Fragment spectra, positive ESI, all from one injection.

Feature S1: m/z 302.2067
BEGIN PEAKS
{86.0966, 100%} C5H12N+
{157.1337, 85%} C8H17N2O+
{72.0811, 41%} C4H10N+
{285.1231, 40%}
{143.1180, 36%} C7H15N2O+
{185.1286, 30%} C9H17N2O2+
{84.0810, 25%} C5H10N+
{195.0919, 23%}
{70.0655, 19%} C4H8N+
{171.1130, 18%} C8H15N2O2+
{255.1339, 13%}
{116.0708, 10%} C5H10NO2+
{158.0272, 9%}
{174.0583, 9%}
{144.1021, 8%} C7H14NO2+
{129.1022, 7%} C6H13N2O+
{101.0598, 7%} C5H9O2+
{95.0492, 7%} C6H7O+
{74.0968, 7%} C4H12N+
{132.1020, 6%} C6H14NO2+
{118.0864, 6%} C5H12NO2+
{202.0854, 6%}
{130.0863, 6%} C6H12NO2+
{126.0913, 6%} C7H12NO+
{55.0548, 6%} C4H7+
{231.1703, 5%} C11H23N2O3+
{203.1394, 4%}
{142.0864, 4%}
{99.0440, 4%}
{69.0702, 4%}
{98.0965, 3%}
{284.1851, 3%}
{130.0655, 3%}
{121.0649, 3%}
{267.1208, 3%}
{153.0916, 3%}
END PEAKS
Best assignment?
C14H28N3O4+; most likely C14H27N3O4 as [M+H]+. No structure assigned. Estimated probability 0.95. Observed at 1.9 min.

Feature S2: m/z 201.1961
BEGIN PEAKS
{86.0966, 100%} C5H12N+ from *CCCCCN
{201.1962, 71%} C11H25N2O+ precursor
{184.1697, 44%} C11H22NO+
{103.1230, 11%} C5H15N2+ from *NCCCCCN
{99.0805, 10%} C6H11O+ from *C(=O)CCCCC
{71.0859, 9%} C5H11+ from *CCCCC
{128.1070, 4%} C7H14NO+ from *CNC(=O)CCCCC
END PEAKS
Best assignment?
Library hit: CCCCCC(=O)NCCCCCN; C11H24N2O; [M+H]+. Observed at 1.9 min.

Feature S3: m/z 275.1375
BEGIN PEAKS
{140.0708, 100%} C7H10NO2+
{112.0758, 99%} C6H10NO+
{130.0864, 74%} C6H12NO2+
{146.0926, 59%}
{257.1286, 47%} C15H17N2O2+
{84.0810, 45%} C5H10N+
{130.0654, 40%} C9H8N+
{101.0599, 17%} C5H9O2+
{100.0759, 12%} C5H10NO+
{275.1366, 12%} C15H19N2O3+ precursor
{86.0966, 6%} C5H12N+
{55.0548, 5%} C4H7+
{157.0766, 5%} C10H9N2+
{239.1176, 5%} C15H15N2O+
{70.0655, 5%} C4H8N+
{202.0867, 4%} C12H12NO2+
{158.0072, 4%}
{131.0689, 4%}
{163.0754, 4%}
{87.0443, 4%}
{251.9963, 4%}
{118.0864, 3%}
{180.0813, 3%}
{135.0806, 3%}
{159.0919, 3%}
{208.0056, 3%}
{258.1319, 3%}
{186.0220, 3%}
{56.0500, 3%}
END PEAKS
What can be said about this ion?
C15H19N2O3+; most likely C15H18N2O3 as [M+H]+. No structure assigned. Estimated probability 0.92. Observed at 2.2 min.
Candidates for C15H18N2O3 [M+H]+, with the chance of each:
O=C(O)CCCCNCC(=O)c1c[nH]c2ccccc12 (in silico) 10%
something else 90%

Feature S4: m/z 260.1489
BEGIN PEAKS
{196.1333, 100%} C11H18NO2+
{214.1439, 84%} C11H20NO3+
{74.0240, 46%} C2H4NO2+
{187.1329, 37%} C10H19O3+
{84.0809, 29%} C5H10N+
{260.1484, 25%} C12H22NO5+ precursor
{123.1168, 23%} C9H15+
{70.0655, 17%} C4H8N+
{125.0962, 16%} C8H13O+
{86.0966, 16%} C5H12N+
{189.1122, 14%} C9H17O4+
{101.0598, 13%} C5H9O2+
{133.1012, 12%}
{116.0707, 11%} C5H10NO2+
{225.1125, 11%} C12H17O4+
{224.1644, 10%}
{242.1379, 10%} C12H20NO4+
{215.1756, 9%}
{107.0856, 9%} C8H11+
{112.0757, 9%} C6H10NO+
{81.0700, 9%} C6H9+
{72.0811, 8%} C4H10N+
{224.1292, 8%} C12H18NO3+
{97.1012, 8%} C7H13+
{153.0912, 8%} C9H13O2+
{207.1022, 7%} C12H15O3+
{123.0806, 7%} C8H11O+
{161.0963, 7%} C11H13O+
{83.0857, 7%} C6H11+
{117.0546, 7%} C5H9O3+
{55.0547, 7%} C4H7+
{93.0700, 7%} C7H9+
{120.0809, 6%} C8H10N+
{145.1337, 6%}
{207.1377, 6%}
{200.1184, 6%}
END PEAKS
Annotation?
C12H22NO5+; most likely C12H21NO5 as [M+H]+. No structure assigned. Estimated probability 0.94. Observed at 1.9 min.

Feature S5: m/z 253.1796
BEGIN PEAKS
{95.0856, 100%} C7H11+
{235.1695, 87%} C15H23O2+
{109.1013, 72%} C8H13+
{223.1696, 57%} C14H23O2+
{107.0856, 51%} C8H11+
{81.0701, 45%} C6H9+
{119.0856, 39%} C9H11+
{175.1483, 35%} C13H19+
{191.1432, 31%} C13H19O+
{217.1591, 28%} C15H21O+
{173.1327, 26%} C13H17+
{135.1169, 22%} C10H15+
{133.1013, 22%}
{123.1169, 20%} C9H15+
{93.0700, 19%} C7H9+
{121.1012, 18%}
{189.1639, 17%} C14H21+
{69.0703, 16%} C5H9+
{163.1483, 16%} C12H19+
{199.1482, 14%} C15H19+
{97.0649, 14%} C6H9O+
{67.0546, 14%} C5H7+
{152.0708, 13%}
{105.0700, 11%} C8H9+
{177.1276, 11%} C12H17O+
{205.1588, 11%} C14H21O+
{147.1169, 10%} C11H15+
{83.0857, 10%} C6H11+
{151.1119, 9%} C10H15O+
{115.0754, 9%} C6H11O2+
{175.1123, 9%} C12H15O+
{159.1171, 8%} C12H15+
{123.0806, 8%} C8H11O+
{99.0806, 8%} C6H11O+
{161.1327, 7%} C12H17+
{137.0961, 7%} C9H13O+
END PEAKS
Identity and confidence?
C15H25O3+; most likely C15H24O3 as [M+H]+. No structure assigned. Estimated probability 0.88. Observed at 2.2 min.

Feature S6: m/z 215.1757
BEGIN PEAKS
{145.1336, 100%} C7H17N2O+
{128.1070, 46%} C7H14NO+
{86.0966, 44%} C5H12N+
{215.1757, 23%} C11H23N2O2+ precursor
{156.1384, 12%} C9H18NO+
{173.1649, 12%} C9H21N2O+
{181.0859, 6%}
{72.0447, 4%} C3H6NO+
{71.0495, 3%} C4H7O+
END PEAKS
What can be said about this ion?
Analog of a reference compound (CCC(=O)NCCCCCNC(C)=O); mass difference +14.0157, +CH2. Likely C11H22N2O2, observed as [M+H]+. Reads as one more CH2 (methylated form or homolog). Observed at 1.9 min.

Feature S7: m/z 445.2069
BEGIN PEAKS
{265.1434, 100%} C15H21O4+
{193.0860, 23%} C11H13O3+
{247.1329, 22%} C15H19O3+
{111.0441, 16%} C6H7O2+
{175.0755, 11%} C11H11O2+
{199.1118, 9%} C14H15O+
{217.1226, 9%} C14H17O2+
{187.1119, 8%} C13H15O+
{159.1169, 7%} C12H15+
{211.1119, 7%} C15H15O+
{159.0806, 6%} C11H11O+
{147.0805, 6%} C10H11O+
{229.1224, 6%} C15H17O2+
{95.0492, 6%} C6H7O+
{145.1013, 6%} C11H13+
{155.1068, 5%}
{119.0856, 5%} C9H11+
{266.1467, 5%}
{189.0910, 5%} C12H13O2+
{105.0700, 5%} C8H9+
{85.0286, 4%} C4H5O2+
{201.1275, 4%} C14H17O+
{123.0805, 4%} C8H11O+
{86.0966, 4%}
{173.1326, 3%} C13H17+
{121.1012, 3%}
END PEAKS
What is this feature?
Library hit: C12(C)COC(C)(CC(OC3OC(CO)C(O)C(O)C3O)C1)C2(O)C=CC(C)=CC(=O)O; C21H32O10; [M+H]+. Stereochemistry is not determined. Observed at 2.1 min.

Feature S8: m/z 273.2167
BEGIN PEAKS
{86.0966, 100%} C5H12N+
{273.2169, 95%} C14H29N2O3+ precursor
{255.1128, 30%}
{237.1962, 20%} C14H25N2O+
{209.1073, 14%}
{170.1176, 11%} C9H16NO2+
{255.2066, 10%} C14H27N2O2+
{69.0702, 9%} C5H9+
{238.1800, 9%} C14H24NO2+
{114.0914, 5%} C6H12NO+
{84.0809, 5%} C5H10N+
{202.0861, 5%}
{125.0961, 5%} C8H13O+
{103.1230, 5%} C5H15N2+
{70.0655, 4%}
{256.1895, 3%}
END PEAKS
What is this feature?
C14H29N2O3+; most likely C14H28N2O3 as [M+H]+. No structure assigned. Estimated probability 0.95. Observed at 2.1 min.
Candidates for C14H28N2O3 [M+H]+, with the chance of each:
NCCCCCNC(=O)CCCCCCCC(=O)O (in silico) 20%
something else 80%

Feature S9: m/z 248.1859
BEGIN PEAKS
{248.1857, 100%} C12H26NO4+ precursor
{212.1646, 64%} C12H22NO2+
{230.1753, 61%} C12H24NO3+
{74.0604, 37%} C3H8NO+
{84.0809, 35%} C5H10N+
{86.0966, 26%} C5H12N+
{146.1176, 21%} C7H16NO2+
{72.0811, 19%} C4H10N+
{192.1356, 18%}
{195.1384, 18%} C12H19O2+
{70.0655, 18%} C4H8N+
{194.1542, 16%} C12H20NO+
{81.0701, 14%} C6H9+
{202.0870, 14%}
{98.0601, 12%} C5H8NO+
{93.0700, 11%} C7H9+
{95.0857, 11%} C7H11+
{135.1170, 10%} C10H15+
{99.0441, 10%} C5H7O2+
{147.0918, 10%}
{182.1541, 10%} C11H20NO+
{56.0501, 9%} C3H6N+
{213.1511, 9%}
{107.0856, 9%} C8H11+
{212.1367, 9%}
{173.1290, 9%}
{97.0648, 9%} C6H9O+
{55.0548, 9%} C4H7+
{116.0708, 8%} C5H10NO2+
{95.0492, 8%} C6H7O+
{149.0710, 8%}
{101.0599, 8%} C5H9O2+
{133.1013, 8%}
{177.1274, 8%} C12H17O+
{149.1326, 8%} C11H17+
{83.0494, 7%} C5H7O+
END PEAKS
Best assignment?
C12H26NO4+; most likely C12H25NO4 as [M+H]+. No structure assigned. Estimated probability 0.95. Observed at 1.9 min.

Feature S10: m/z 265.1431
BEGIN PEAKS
{265.1431, 100%} C15H21O4+ precursor
{193.0860, 61%} C11H13O3+
{111.0441, 49%} C6H7O2+
{175.0754, 40%} C11H11O2+
{147.0805, 29%} C10H11O+
{159.1170, 22%} C12H15+
{159.0806, 21%} C11H11O+
{187.1118, 19%} C13H15O+
{105.0699, 18%} C8H9+
{95.0492, 18%} C6H7O+
{119.0856, 18%} C9H11+
{145.1012, 17%} C11H13+
{189.0910, 14%} C12H13O2+
{133.0648, 14%} C9H9O+
{247.1338, 13%} C15H19O3+
{131.0856, 13%} C10H11+
{211.1119, 11%} C15H15O+
{229.1224, 11%} C15H17O2+
{155.1067, 11%} C9H15O2+
{199.1118, 10%} C14H15O+
{201.1274, 9%} C14H17O+
{93.0699, 9%} C7H9+
{161.0962, 8%} C11H13O+
{121.0648, 7%} C8H9O+
{173.1326, 7%} C13H17+
{121.1012, 7%}
{109.0648, 6%} C7H9O+
{183.1168, 6%} C14H15+
{149.0962, 6%} C10H13O+
{157.1013, 6%} C12H13+
{172.0883, 5%}
{145.0648, 5%} C10H9O+
{135.0805, 5%} C9H11O+
{217.1227, 5%} C14H17O2+
{167.1067, 5%} C10H15O2+
{143.0857, 5%} C11H11+
END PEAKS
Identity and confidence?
The ion is C15H21O4+. Estimated probability 1.00. Observed at 2.1 min.

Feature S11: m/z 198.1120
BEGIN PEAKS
{140.0469, 100%} C7H8O3+•
{152.1071, 96%} C9H14NO+
{198.1125, 67%} C10H16NO3+ precursor
{180.1019, 61%} C10H14NO2+
{95.0492, 39%} C6H7O+
{155.0704, 26%} C8H11O3+
{84.0810, 23%} C5H10N+
{136.0757, 22%} C8H10NO+
{123.0440, 20%} C7H7O2+
{134.0964, 17%} C9H12N+
{181.0857, 15%} C10H13O3+
{93.0700, 14%} C7H9+
{135.0806, 14%} C9H11O+
{152.0701, 13%} C8H10NO2+
{151.0756, 12%} C9H11O2+
{153.0910, 12%} C9H13O2+
{107.0856, 11%} C8H11+
{179.0702, 11%}
{151.0394, 11%}
{98.0602, 9%} C5H8NO+
{180.0645, 9%}
{55.0548, 9%} C4H7+
{123.0806, 9%} C8H11O+
{81.0701, 9%} C6H9+
{110.0603, 8%} C6H8NO+
{163.0756, 8%} C10H11O2+
{99.0441, 7%} C5H7O2+
{137.0969, 7%} C9H13O+
{111.0804, 7%} C7H11O+
{67.0546, 7%} C5H7+
{95.0855, 7%} C7H11+
{86.0965, 7%} C5H12N+
{181.0491, 7%}
{126.0551, 6%} C6H8NO2+
{109.0651, 6%} C7H9O+
{91.0544, 6%} C7H7+
END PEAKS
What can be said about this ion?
C10H16NO3+; most likely C10H15NO3 as [M+H]+. No structure assigned. Estimated probability 0.82. Observed at 1.9 min.

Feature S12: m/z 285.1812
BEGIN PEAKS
{285.1808, 100%} C14H25N2O4+ precursor
{186.0915, 18%} C12H12NO+
{101.0598, 18%} C5H9O2+
{168.1020, 10%} C9H14NO2+
{108.0808, 5%} C7H10N+
{55.0548, 5%} C4H7+
{84.0810, 3%} C5H10N+
{183.1017, 3%} C10H15O3+
{150.0914, 3%} C9H12NO+
{86.0966, 3%} C5H12N+
{70.0655, 3%} C4H8N+
{83.0493, 2%} C5H7O+
{122.0964, 2%} C8H12N+
{116.0707, 2%} C5H10NO2+
{158.1180, 2%} C8H16NO2+
{96.0808, 1%} C6H10N+
{86.0602, 1%} C4H8NO+
{72.0811, 1%} C4H10N+
{126.0913, 1%} C7H12NO+
{185.1286, 1%} C9H17N2O2+
{59.0497, 1%} C3H7O+
{105.0699, 1%} C8H9+
{110.0716, 1%}
{94.0652, 1%} C6H8N+
{184.1060, 1%}
{267.1702, 1%}
{82.0653, 1%}
{140.1070, 1%}
{138.0917, 1%}
{266.1753, 1%}
{209.1176, 1%}
{69.0704, 1%}
{96.0444, 1%}
{95.0492, 1%}
{114.0551, 1%}
{98.0965, 1%}
END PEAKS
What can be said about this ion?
Best ion formula, uncertain: C14H25N2O4+. Estimated probability 0.58. Observed at 1.9 min.
Candidates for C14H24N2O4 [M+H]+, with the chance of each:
O=C(O)CCCCN=CCCC=NCCCCC(=O)O (in silico) 13%
something else 87%

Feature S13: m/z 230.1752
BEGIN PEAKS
{172.1333, 100%} C9H18NO2+
{154.1227, 37%} C9H16NO+
{158.0966, 16%}
{212.1646, 14%} C12H22NO2+
{230.1751, 13%} C12H24NO3+ precursor
{86.0966, 11%} C5H12N+
{109.1013, 11%} C8H13+
{84.0809, 9%} C5H10N+
{195.1015, 7%}
{72.0812, 7%} C4H10N+
{95.0857, 6%} C7H11+
{158.1168, 6%} C8H16NO2+
{107.0856, 6%} C8H11+
{70.0655, 6%} C4H8N+
{153.0913, 6%} C9H13O2+
{188.0706, 6%}
{56.0500, 5%} C3H6N+
{69.0703, 5%} C5H9+
{93.0700, 5%} C7H9+
{81.0702, 5%} C6H9+
{67.0546, 5%} C5H7+
{177.0912, 5%}
{184.1333, 5%} C10H18NO2+
{214.0869, 4%}
{135.1169, 4%} C10H15+
{100.0759, 4%}
{116.0708, 4%}
{184.0969, 4%}
{55.0548, 4%}
{133.1012, 4%}
{95.0492, 3%}
{97.1012, 3%}
{133.0316, 3%}
{149.0961, 3%}
{130.0652, 3%}
{125.0964, 3%}
END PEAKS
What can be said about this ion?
C12H24NO3+; most likely C12H23NO3 as [M+H]+. No structure assigned. Estimated probability 0.93. Observed at 2.1 min.

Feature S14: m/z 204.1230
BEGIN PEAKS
{123.0805, 100%} C8H11O+
{187.0965, 72%} C9H15O4+
{141.0910, 38%} C8H13O2+
{169.0860, 30%} C9H13O3+
{151.0755, 28%} C9H11O2+
{95.0856, 20%} C7H11+
{81.0701, 18%} C6H9+
{136.0618, 11%}
{162.0551, 8%}
{79.0544, 8%} C6H7+
{105.0699, 7%} C8H9+
{84.0809, 4%}
{120.0808, 4%}
{124.0839, 3%}
END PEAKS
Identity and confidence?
The ion is C9H18NO4+. Estimated probability 1.00. Observed at 2.0 min.

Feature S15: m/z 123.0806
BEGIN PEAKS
{79.0181, 100%} C5H3O+
{88.0233, 60%}
{56.9653, 32%}
{123.0805, 24%} C8H11O+ precursor
{79.0545, 18%} C6H7+
{95.0856, 17%} C7H11+
{70.0129, 12%}
{67.0546, 10%} C5H7+
{81.0701, 9%} C6H9+
{105.0700, 6%} C8H9+
{95.0492, 5%} C6H7O+
END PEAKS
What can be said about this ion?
C8H11O+; most likely C8H10O as [M+H]+. No structure assigned. Estimated probability 0.97. Observed at 2.1 min.

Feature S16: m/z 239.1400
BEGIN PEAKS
{221.1288, 100%} C12H17N2O2+
{175.1232, 41%} C11H15N2+
{239.1392, 24%} C12H19N2O3+ precursor
{139.1230, 19%} C8H15N2+
{107.0604, 8%} C6H7N2+
{84.0810, 5%} C5H10N+
{101.0598, 5%} C5H9O2+
{138.0913, 4%} C8H12NO+
{222.1324, 4%}
{55.0548, 4%}
{211.1444, 3%}
{148.1121, 3%}
END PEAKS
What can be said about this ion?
C12H19N2O3+; most likely C12H18N2O3 as [M+H]+. No structure assigned. Estimated probability 0.95. Observed at 1.9 min.

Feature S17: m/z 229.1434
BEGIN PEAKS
{99.0442, 100%} C5H7O2+
{95.0492, 70%} C6H7O+
{169.1225, 34%} C10H17O2+
{153.0912, 29%} C9H13O2+
{109.0649, 27%} C7H9O+
{151.1120, 15%} C10H15O+
{135.0806, 15%} C9H11O+
{211.1330, 11%} C12H19O3+
{71.0495, 10%} C4H7O+
{183.0914, 9%}
{133.1013, 8%}
{93.0700, 8%} C7H9+
{95.0856, 6%} C7H11+
{211.0863, 6%}
{193.1224, 5%} C12H17O2+
{175.1117, 4%} C12H15O+
{84.0810, 4%}
{107.0857, 3%}
{70.0655, 3%}
{111.0806, 3%}
{86.0966, 3%}
END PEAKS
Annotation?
C12H21O4+; most likely C12H20O4 as [M+H]+. No structure assigned. Estimated probability 0.96. Observed at 1.9 min.

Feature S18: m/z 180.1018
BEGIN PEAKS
{80.0497, 100%} C5H6N+
{180.1021, 90%} C10H14NO2+ precursor
{101.0598, 56%} C5H9O2+
{55.0548, 29%} C4H7+
{83.0493, 15%} C5H7O+
{150.0915, 12%} C9H12NO+
{94.0652, 11%} C6H8N+
{120.0809, 6%} C8H10N+
{59.0497, 5%} C3H7O+
END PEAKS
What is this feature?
The ion is C10H14NO2+. Estimated probability 1.00. Observed at 2.0 min.

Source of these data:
Acquired on: Q Exactive
Run type: blank
Method: C18 positive ESI, Q Exactive
Project: Amerindians UrbanizationGradient
Repository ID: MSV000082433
